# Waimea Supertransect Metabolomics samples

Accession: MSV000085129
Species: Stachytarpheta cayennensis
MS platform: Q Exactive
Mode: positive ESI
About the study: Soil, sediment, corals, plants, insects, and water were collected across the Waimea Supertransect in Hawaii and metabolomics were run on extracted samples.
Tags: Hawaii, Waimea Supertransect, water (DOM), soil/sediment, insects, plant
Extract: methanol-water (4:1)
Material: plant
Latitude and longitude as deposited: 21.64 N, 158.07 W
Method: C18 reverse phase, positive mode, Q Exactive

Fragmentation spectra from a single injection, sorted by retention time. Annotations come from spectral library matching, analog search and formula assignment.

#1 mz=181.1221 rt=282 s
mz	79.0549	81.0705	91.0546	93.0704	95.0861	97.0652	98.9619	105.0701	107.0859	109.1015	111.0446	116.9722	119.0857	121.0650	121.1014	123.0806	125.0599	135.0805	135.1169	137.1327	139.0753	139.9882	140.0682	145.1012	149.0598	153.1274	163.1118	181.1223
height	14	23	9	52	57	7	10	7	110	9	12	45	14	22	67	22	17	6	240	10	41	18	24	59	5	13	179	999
label	C6H7+	C6H9+	C7H7+ (C4H10O2 lost)	C7H9+ (C4H8O2 lost)	C7H11+ (C4H6O2 lost)	C6H9O+ (C5H8O lost)	-	C8H9+ (C3H8O2 lost)	C8H11+ (C3H6O2 lost)	C8H13+ (C3H4O2 lost)	C6H7O2+ (C5H10 lost)	-	C9H11+ (C2H6O2 lost)	C8H9O+ (C3H8O lost)	C9H13+ (C2H4O2 lost)	C8H11O+ (C3H6O lost)	C7H9O2+ (C4H8 lost)	-	C10H15+ (CH2O2 lost)	C10H17+ (CO2 lost)	C8H11O2+ (C3H6 lost)	-	-	C11H13+ (2 H2O lost)	-	C10H17O+ (CO lost)	C11H15O+ (H2O lost)	precursor
Annotation: Level 2: Dihydroactinidiolide | C11H16O2 | [M+H]+ | CC1(C)CCCC2(C)OC(=O)C=C12

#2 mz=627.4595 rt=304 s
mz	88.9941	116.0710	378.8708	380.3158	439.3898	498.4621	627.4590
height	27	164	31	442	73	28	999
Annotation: Unknown.

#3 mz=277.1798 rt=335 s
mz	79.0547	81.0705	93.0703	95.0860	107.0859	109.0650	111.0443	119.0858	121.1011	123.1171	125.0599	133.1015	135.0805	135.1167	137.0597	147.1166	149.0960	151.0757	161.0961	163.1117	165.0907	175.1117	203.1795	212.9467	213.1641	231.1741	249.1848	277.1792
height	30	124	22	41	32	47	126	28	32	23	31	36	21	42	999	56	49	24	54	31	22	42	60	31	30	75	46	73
label	-	C6H9+	-	C7H11+	-	C7H9O+	C6H7O2+	-	-	-	-	-	-	C10H15+	C8H9O2+	C11H15+	C10H13O+	-	C11H13O+	-	-	C12H15O+	C15H23+ (C2H2O3 lost)	-	-	C16H23O+ (CH2O2 lost)	C16H25O2+ (CO lost)	precursor
Annotation: Ion formula C17H25O3+; adduct and structure open. (p = 1.00)

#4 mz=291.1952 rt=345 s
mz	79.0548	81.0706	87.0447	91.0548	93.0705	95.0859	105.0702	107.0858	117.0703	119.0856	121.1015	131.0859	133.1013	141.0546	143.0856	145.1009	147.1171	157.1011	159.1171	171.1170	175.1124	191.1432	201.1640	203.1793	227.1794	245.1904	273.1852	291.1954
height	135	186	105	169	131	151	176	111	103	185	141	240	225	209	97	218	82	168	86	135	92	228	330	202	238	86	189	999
label	C6H7+	C6H9+	C4H7O2+	C7H7+	C7H9+	C7H11+	C8H9+	C8H11+	C9H9+	C9H11+	C9H13+	C10H11+	C10H13+	C7H9O3+	C11H11+	C11H13+	C11H15+	C12H13+	C12H15+	C13H15+	C12H15O+	C13H19O+	C15H21+ (C3H6O3 lost)	C15H23+ (C3H4O3 lost)	C17H23+ (CH2O2 + H2O lost)	C17H25O+ (CH2O2 lost)	C18H25O2+ (H2O lost)	precursor
Annotation: Ion formula C18H27O3+; adduct and structure open. (p = 0.99)

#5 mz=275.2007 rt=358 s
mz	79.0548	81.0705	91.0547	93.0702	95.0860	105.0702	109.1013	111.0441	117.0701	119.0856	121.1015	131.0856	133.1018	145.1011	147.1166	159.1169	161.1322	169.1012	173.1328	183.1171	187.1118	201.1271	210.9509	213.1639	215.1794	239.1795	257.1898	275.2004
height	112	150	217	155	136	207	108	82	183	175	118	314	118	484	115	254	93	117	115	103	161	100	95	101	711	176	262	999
label	C6H7+	C6H9+	C7H7+	C7H9+	C7H11+	C8H9+	C8H13+	C6H7O2+	C9H9+	C9H11+	C9H13+	C10H11+	C10H13+	C11H13+	C11H15+	C12H15+	C12H17+	-	C13H17+	-	C13H15O+ (C5H12O lost)	C14H17O+ (C4H10O lost)	-	C16H21+ (C2H6O2 lost)	C16H23+ (C2H4O2 lost)	C18H23+ (2 H2O lost)	C18H25O+ (H2O lost)	precursor
Annotation: Ion formula C18H27O2+; adduct and structure open. (p = 1.00)

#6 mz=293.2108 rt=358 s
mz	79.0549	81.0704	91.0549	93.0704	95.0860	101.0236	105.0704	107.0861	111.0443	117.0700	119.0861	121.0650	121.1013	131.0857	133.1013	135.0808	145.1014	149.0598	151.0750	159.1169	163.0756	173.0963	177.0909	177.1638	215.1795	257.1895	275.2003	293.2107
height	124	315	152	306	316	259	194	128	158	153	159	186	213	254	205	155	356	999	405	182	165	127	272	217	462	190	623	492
label	C6H7+	C6H9+	C7H7+	C7H9+	C7H11+	C4H5O3+	C8H9+	C8H11+	C6H7O2+	C9H9+	C9H11+	C8H9O+	C9H13+	C10H11+	C10H13+	C9H11O+	C11H13+	C9H9O2+	C9H11O2+	C12H15+	C10H11O2+	-	C11H13O2+	C13H21+	C16H23+ (C2H6O3 lost)	C18H25O+ (2 H2O lost)	C18H27O2+ (H2O lost)	precursor
Annotation: Ion formula C18H29O3+; adduct and structure open. (p = 1.00)
